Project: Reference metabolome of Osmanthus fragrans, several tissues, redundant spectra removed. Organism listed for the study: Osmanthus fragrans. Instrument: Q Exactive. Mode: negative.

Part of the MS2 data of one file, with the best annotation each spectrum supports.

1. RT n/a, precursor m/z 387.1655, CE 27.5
58.006	1
59.014	75	C2H3O2-
60.017	1
69.883	2
69.887	1
71.014	15	C3H3O2-
73.029	1
83.014	1
85.029	3
89.024	16	C3H5O3-
95.014	1
101.024	10	C4H5O3-
113.024	4	C5H5O3-
119.035	6	C4H7O4-
149.024	1
163.113	6	C11H15O-
164.047	1
173.045	2
207.102	12	C12H15O3- (C6H12O6 lost)
208.106	1
223.061	2
387.166	100	C18H27O9- (precursor)
Annotation: Ion C18H27O9-, likely [M-H]- of C18H28O9; structure open. Likely class: Fatty Acyls.
Candidates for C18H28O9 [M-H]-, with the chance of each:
  12:4+3O fatty acyl hexoside, O=C(O)CC1CCC(=O)C1CC=CCCOC1OC(CO)C(O)C(O)C1O (0.30)
  CC=CC(CC1C(=O)CCC1CC(=O)O)OC1OC(CO)C(O)C(O)C1O (0.07)
  beta-Glucopyranosyl-11-hydroxyjasmonic acid, CC(C=CCC1C(=O)CCC1CC(=O)O)OC1OC(CO)C(O)C(O)C1O (0.05)
  O=C(O)CC1CCC(=O)C1CC=CCCOC1C(CO)OC(O)C(O)C1O (0.04)
  CCC=CCC1C(=O)CC(OC2OC(CO)C(O)C(O)C2O)C1CC(=O)O (0.04)
  none of these (0.50)

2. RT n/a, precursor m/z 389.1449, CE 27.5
59.014	27	C2H3O2-
67.019	4	C4H3O-
69.035	10	C4H5O-
71.014	10	C3H3O2-
85.029	9	C4H5O2-
89.024	9	C3H5O3-
93.034	33	C6H5O-
99.045	8	C5H7O2-
101.025	6	C4H5O3-
111.045	7	C6H7O2-
113.025	5	C5H5O3-
115.040	5	C5H7O3-
119.035	4	C4H7O4-
127.040	4	C6H7O3-
134.037	7
137.024	4	C7H5O3-
150.032	5
153.092	9	C9H13O2-
155.035	5	C7H7O4-
165.055	8	C9H9O3-
173.045	100	C7H9O5-
174.049	5
191.056	52	C7H11O6- (C10H14O4 lost)
193.051	6	C10H9O4- (C7H16O6 lost)
215.093	7	C10H15O5- (C7H10O5 lost)
215.128	8
329.124	5	C15H21O8- (C2H4O2 lost)
389.146	20	C17H25O10- (precursor)
Annotation: Ion C17H25O10-, likely [M-H]- of C17H26O10; structure open.

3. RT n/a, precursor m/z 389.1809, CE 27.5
55.019	2
59.014	100	C2H3O2-
71.014	29	C3H3O2-
73.029	9	C3H5O2-
75.009	2
83.014	6	C4H3O2-
85.029	14	C4H5O2-
87.009	2
89.024	10	C3H5O3-
95.014	3
99.009	3
101.024	27	C4H5O3-
113.024	14	C5H5O3-
113.061	2
119.035	4	C4H7O4-
125.024	3
143.035	4	C6H7O4-
159.030	2
161.045	9	C6H9O5-
185.118	4	C10H17O3-
227.128	6
281.139	2
291.066	5
329.160	16
330.165	2
347.170	62
348.173	5
389.181	13	C18H29O9- (precursor)
Annotation: Composition C18H29O9-; not identified further.

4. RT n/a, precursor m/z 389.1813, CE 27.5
57.034	4	C3H5O-
59.014	57	C2H3O2-
71.014	30	C3H3O2-
73.029	10	C3H5O2-
83.014	6	C4H3O2-
85.029	12	C4H5O2-
87.008	2	C3H3O3-
89.024	20	C3H5O3-
93.034	3
95.014	3	C5H3O2-
99.008	4
101.024	46	C4H5O3-
113.024	12	C5H5O3-
119.035	8	C4H7O4-
133.029	3
135.045	2
147.118	4	C11H15-
153.092	6
161.025	6
161.046	3	C6H9O5-
173.045	11
179.035	3
197.081	3
209.118	7	C12H17O3- (C6H12O6 lost)
257.077	3
291.065	3
371.171	5	C18H27O8- (H2O lost)
389.181	100	C18H29O9- (precursor)
Annotation: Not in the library, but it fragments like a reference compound (CC1=C(COC2OC(CO)C(O)C(O)C2O)C(C(CO)C(=O)O)CC1) offset by +28.0313 = +C2H4. Likely C18H30O9, observed as [M-H]-. The scaffold is a hypothesis.

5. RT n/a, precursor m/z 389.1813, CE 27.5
55.019	1
59.014	57	C2H3O2-
61.988	1
69.034	1
71.014	17	C3H3O2-
72.993	2
73.029	3	C3H5O2-
83.014	2
85.029	8	C4H5O2-
89.024	11	C3H5O3-
95.014	2
99.009	2
101.024	13	C4H5O3-
113.024	7	C5H5O3-
119.035	4	C4H7O4-
133.029	2
134.037	2
135.045	2	C8H7O2-
150.032	2
161.024	4	C9H5O3-
165.056	3	C9H9O3-
173.045	3	C7H9O5-
179.035	4	C9H7O4-
191.056	3	C7H11O6- (C11H18O3 lost)
193.050	2
209.118	8	C12H17O3- (C6H12O6 lost)
227.129	2
389.181	100	C18H29O9- (precursor)
Annotation: Ion C18H29O9-, likely [M-H]- of C18H30O9; structure open. Likely class: Fatty Acyls.

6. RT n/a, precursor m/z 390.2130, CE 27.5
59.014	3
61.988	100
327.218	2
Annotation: Composition C18H32NO8-; not identified further.

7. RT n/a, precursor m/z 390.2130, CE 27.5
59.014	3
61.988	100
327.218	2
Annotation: Composition C18H32NO8-; not identified further.

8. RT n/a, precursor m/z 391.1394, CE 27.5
59.014	18	C2H3O2-
61.988	7
67.019	86	C4H3O-
68.022	2
68.998	15	C3HO2-
93.034	1
95.014	1
96.960	2
99.045	32	C5H7O2-
101.024	29	C4H5O3-
111.009	14	C5H3O3-
112.017	1
125.024	2
125.061	1
127.040	100	C6H7O3-
128.043	3
135.045	2
137.061	8	C8H9O2-
139.004	12
143.035	1
153.019	3
171.030	4	C7H7O5-
179.035	3
195.066	3
239.056	1
291.087	35
292.090	3
391.137	1	C20H23O8- (precursor)
Annotation: Composition C20H23O8-; not identified further.

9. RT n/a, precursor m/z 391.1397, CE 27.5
59.014	97	C2H3O2-
67.019	83	C4H3O-
68.998	13	C3HO2-
71.014	8	C3H3O2-
73.029	6	C3H5O2-
85.029	3
89.024	5	C3H5O3-
95.050	4	C6H7O-
99.045	34	C5H7O2-
101.024	38	C4H5O3-
111.009	15	C5H3O3-
113.024	5	C5H5O3-
125.024	3
127.040	100	C6H7O3-
135.045	4
137.061	9	C8H9O2-
139.004	11
152.035	19
153.020	3
161.046	3
171.030	4	C7H7O5-
179.035	3
195.066	3
222.076	3
291.087	39
292.091	3
331.175	4
349.186	2
Annotation: Composition C20H23O8-; not identified further.

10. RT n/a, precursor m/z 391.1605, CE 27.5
59.014	100	C2H3O2-
60.017	1
61.988	9
69.034	1
71.014	12	C3H3O2-
73.030	1
83.014	1
85.029	3
87.009	1
89.024	12	C3H5O3-
95.014	1
99.045	2
101.024	9	C4H5O3-
113.024	5	C5H5O3-
119.035	5	C4H7O4-
134.038	1
135.045	4	C8H7O2-
161.025	1
161.046	3
173.046	2
179.035	3
179.056	1
191.057	1
193.051	3
311.095	3
331.139	21
332.145	2
347.135	2
Annotation: Composition C17H27O10-; not identified further.

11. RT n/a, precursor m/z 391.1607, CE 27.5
57.034	2
59.014	14	C2H3O2-
61.988	1
67.019	5	C4H3O-
71.014	5	C3H3O2-
83.050	2
85.030	2
89.024	2
93.034	27	C6H5O-
101.025	2
111.009	3
111.045	6	C6H7O2-
119.050	2
137.024	5	C7H5O3-
137.097	3
145.029	2
155.035	5	C7H7O4-
155.108	7	C9H15O2-
163.039	2
173.045	100	C7H9O5-
173.118	2
174.049	4
181.087	2
199.097	7	C10H15O4- (C7H12O6 lost)
217.108	27	C10H17O5- (C7H10O5 lost)
218.111	2
311.095	2
391.161	25	C17H27O10- (precursor)
Annotation: Composition C17H27O10-; not identified further.

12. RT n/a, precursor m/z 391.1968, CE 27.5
55.019	4
59.014	100	C2H3O2-
71.014	40	C3H3O2-
73.029	12	C3H5O2-
82.030	4
83.014	7	C4H3O2-
85.029	20	C4H5O2-
89.024	16	C3H5O3-
99.009	6	C4H3O3-
101.024	37	C4H5O3-
104.035	8
108.045	3
112.040	4
113.024	14	C5H5O3-
119.035	9	C4H7O4-
129.067	7
133.069	6
155.083	3
155.108	9	C9H15O2-
161.045	11	C6H9O5-
183.077	3
195.077	6
199.097	8	C10H15O4- (C8H16O5 lost)
213.088	4
227.067	8
257.078	19
347.207	9
391.197	47	C18H31O9- (precursor)
Annotation: Ion C18H31O9-, likely [M-H]- of C18H32O9; structure open.

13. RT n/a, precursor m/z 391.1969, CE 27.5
55.019	6	C3H3O-
57.035	5	C3H5O-
59.014	42	C2H3O2-
71.014	54	C3H3O2-
72.993	2	C2HO3-
73.029	15	C3H5O2-
83.014	11	C4H3O2-
85.029	27	C4H5O2-
86.001	2
87.009	3	C3H3O3-
89.024	12	C3H5O3-
95.014	5	C5H3O2-
99.009	6	C4H3O3-
101.024	44	C4H5O3-
111.009	4	C5H3O3-
113.024	20	C5H5O3-
119.035	4	C4H7O4-
129.092	2	C7H13O2-
135.045	9	C8H7O2-
143.035	2	C6H7O4-
159.030	5	C6H7O5-
161.024	3	C9H5O3-
161.045	14	C6H9O5-
179.035	7	C9H7O4-
311.095	14
347.206	13
348.211	2
391.197	100	C18H31O9- (precursor)
Annotation: Ion C18H31O9-, likely [M-H]- of C18H32O9; structure open.

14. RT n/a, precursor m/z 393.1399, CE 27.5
58.006	2
59.014	44	C2H3O2-
71.014	22	C3H3O2-
72.993	2
73.029	6	C3H5O2-
83.014	3	C4H3O2-
85.029	7	C4H5O2-
87.009	2
89.024	19	C3H5O3-
95.014	4	C5H3O2-
99.009	2
101.024	18	C4H5O3-
107.087	11	C8H11-
111.081	5	C7H11O-
113.024	11	C5H5O3-
119.035	5	C4H7O4-
125.097	7	C8H13O-
139.076	37	C8H11O2-
151.076	41	C9H11O2-
161.046	4	C6H9O5-
169.087	9	C9H13O3-
183.066	8
213.077	68	C10H13O5- (C6H12O6 lost)
214.080	4
331.140	3	C15H23O8- (CH2O3 lost)
363.129	9
375.129	15	C16H23O10- (H2O lost)
393.140	100	C16H25O11- (precursor)
Annotation: Ion C16H25O11-, likely [M-H]- of C16H26O11; structure open.

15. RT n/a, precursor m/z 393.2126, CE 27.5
55.019	1
58.006	1
59.014	86	C2H3O2-
60.017	1
71.014	21	C3H3O2-
72.993	1
73.030	3
79.957	1
83.014	2
85.029	8	C4H5O2-
89.024	15	C3H5O3-
93.035	1
95.014	1
96.960	31
99.009	2
101.024	18	C4H5O3-
111.045	1
113.024	8	C5H5O3-
113.097	1
119.035	4	C4H7O4-
161.045	5	C6H9O5-
171.139	1
179.056	1
213.150	2
333.191	3
375.203	3
393.213	100	C18H33O9- (precursor)
Annotation: Composition C18H33O9-; not identified further. Likely class: Fatty Acyls.
Candidates, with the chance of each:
  CC(CCCCCCCC(O)CC(=O)O)OC1OC(CO)C(O)C(O)C1O as [M-H]- (in silico) (0.09)
  p-Menthane-7,8-diol 8-glucoside, CC(C)(OC1OC(CO)C(O)C(O)C1O)C1CCC(CO)CC1 as [M+CH3COO]- (0.04)
  none of these (0.87)

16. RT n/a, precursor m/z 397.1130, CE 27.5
57.034	4	C3H5O-
59.014	22	C2H3O2-
61.988	6
71.014	22	C3H3O2-
72.993	8	C2HO3-
73.029	5	C3H5O2-
75.009	23	C2H3O3-
85.029	25	C4H5O2-
87.009	12	C3H3O3-
89.024	4	C3H5O3-
95.014	7	C5H3O2-
99.009	15	C4H3O3-
103.004	5	C3H3O4-
103.055	3
113.024	36	C5H5O3-
117.019	4	C4H5O4-
119.050	2	C8H7O-
129.019	2	C5H5O4-
147.045	95	C9H7O2-
148.048	5
155.108	4
175.025	5	C6H7O6-
179.108	5
199.098	6
231.051	3	C9H11O7- (C9H10O3 lost)
249.061	23
379.104	4
397.113	100	C18H21O10- (precursor)
Annotation: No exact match. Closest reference: 6-(3-benzoyloxy-2-hydroxypropoxy)-3,4,5-trihydroxyoxane-2-carboxylic acid, O=C(OCC(O)COC1OC(C(=O)O)C(O)C(O)C1O)c1ccccc1 ([M-H]- 371.0984), shifted by +26.0157 (+C2H2). Formula C18H22O10, [M-H]-. Most simply C2H2 more (two carbons and a double bond), position undetermined. The scaffold is a hypothesis.

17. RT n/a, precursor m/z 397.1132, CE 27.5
93.034	3
111.045	2
121.029	5	C7H5O2-
132.021	1
147.045	5	C9H7O2-
149.024	48	C8H5O3-
150.028	2
155.035	4
164.048	52	C9H8O3-•
165.051	3
173.045	7	C7H9O5-
179.071	4	C10H11O3-
191.056	4	C7H11O6-
223.061	100	C11H11O5- (C7H10O5 lost)
224.064	6
397.113	6	C18H21O10- (precursor)
Annotation: Ion C18H21O10-, likely [M-H]- of C18H22O10; structure open.
Candidates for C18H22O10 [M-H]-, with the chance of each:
  3-O-sinapoylquinic acid, COc1cc(C=CC(=O)OC2CC(O)(C(=O)O)CC(O)C2O)cc(OC)c1O (0.07)
  4-Sinapoylquinic acid, COc1cc(C=CC(=O)OC2C(O)CC(O)(C(=O)O)CC2O)cc(OC)c1O (0.05)
  none of these (0.88)

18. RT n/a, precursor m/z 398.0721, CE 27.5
59.014	9	C2H3O2-
61.988	100
71.014	2
73.029	1
75.009	2
85.029	1
87.009	3
93.034	9	C6H5O-
99.009	2
107.050	1
109.029	1
111.045	2
113.024	4	C5H5O3-
133.030	5	C8H5O2-
134.037	3
135.045	75	C8H7O2-
136.049	3
137.024	4	C7H5O3-
137.061	11	C8H9O2-
155.035	1
161.024	18	C9H5O3-
162.027	2
173.045	3
179.035	67	C9H7O4-
180.038	3
201.040	1
335.077	68
336.081	5
Annotation: Composition C16H16NO11-; not identified further. Likely class: Organooxygen compounds.

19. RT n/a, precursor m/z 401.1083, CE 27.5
59.014	22	C2H3O2-
71.014	20	C3H3O2-
73.029	7	C3H5O2-
85.029	14	C4H5O2-
87.009	62	C3H3O3-
89.024	21	C3H5O3-
101.024	12	C4H5O3-
113.024	8	C5H5O3-
163.039	12
164.047	11	C9H8O3-•
166.027	12	C8H6O4-•
176.048	7
178.063	8
179.035	10	C9H7O4-
179.055	9
179.071	20	C10H11O3-
181.050	13	C9H9O4-
191.035	10	C10H7O4-
191.056	76	C7H11O6-
194.058	8
209.083	12	C11H13O4- (C6H8O7 lost)
265.071	42
277.071	13
295.082	33
325.092	8
341.108	33
355.104	9	C16H19O9- (CH2O2 lost)
401.108	100	C17H21O11- (precursor)
Annotation: Composition C17H21O11-; not identified further.

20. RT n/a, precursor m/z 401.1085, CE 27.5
58.006	2
59.014	100	C2H3O2-
60.017	1
71.014	29	C3H3O2-
73.029	33	C3H5O2-
83.014	9	C4H3O2-
85.029	7	C4H5O2-
89.024	16	C3H5O3-
95.014	2
101.024	28	C4H5O3-
113.024	14	C5H5O3-
119.036	5	C4H7O4-
119.050	17	C8H7O-
135.045	31	C8H7O2-
136.048	2
143.035	2
146.037	2
149.046	2
161.046	6	C6H9O5-
179.071	7	C10H11O3-
281.103	19
297.098	11	C14H17O7- (C3H4O4 lost)
299.112	5
315.108	26	C14H19O8- (C3H2O3 lost)
316.114	2
341.124	6
357.119	26
358.124	3
Annotation: Composition C17H21O11-; not identified further.

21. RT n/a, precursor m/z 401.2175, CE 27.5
57.034	1
58.006	4
59.014	100	C2H3O2-
60.017	1
61.988	2
71.014	58	C3H3O2-
72.017	1
72.993	4	C2HO3-
73.029	4	C3H5O2-
73.983	1
83.014	3
85.029	12	C4H5O2-
87.009	2
89.024	75	C3H5O3-
95.014	3
101.024	36	C4H5O3-
113.024	26	C5H5O3-
119.035	28	C4H7O4-
131.035	2
137.060	1
143.035	4	C6H7O4-
149.045	2
161.045	4	C6H9O5-
179.056	5	C6H11O6-
281.102	3
341.112	2
357.228	1
Annotation: Ion C20H33O8-, likely [M-H]- of C20H34O8; structure open.

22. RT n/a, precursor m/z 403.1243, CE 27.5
59.014	77	C2H3O2-
61.988	89
69.034	8	C4H5O-
71.014	88	C3H3O2-
72.993	8	C2HO3-
73.029	10	C3H5O2-
83.014	6	C4H3O2-
85.029	21	C4H5O2-
87.009	14	C3H3O3-
89.024	100	C3H5O3-
96.960	13
97.030	11	C5H5O2-
99.009	13	C4H3O3-
101.024	24	C4H5O3-
108.022	9
109.030	23	C6H5O2-
113.024	14	C5H5O3-
125.024	35	C6H5O3-
131.035	15	C5H7O4-
149.025	14	C8H5O3-
149.045	18	C5H9O5-
164.048	16	C9H8O3-•
179.071	23
181.050	7
191.056	19	C7H11O6-
233.066	22
293.087	45
403.120	23
Annotation: Composition C17H23O11-; not identified further. Likely class: Organooxygen compounds.
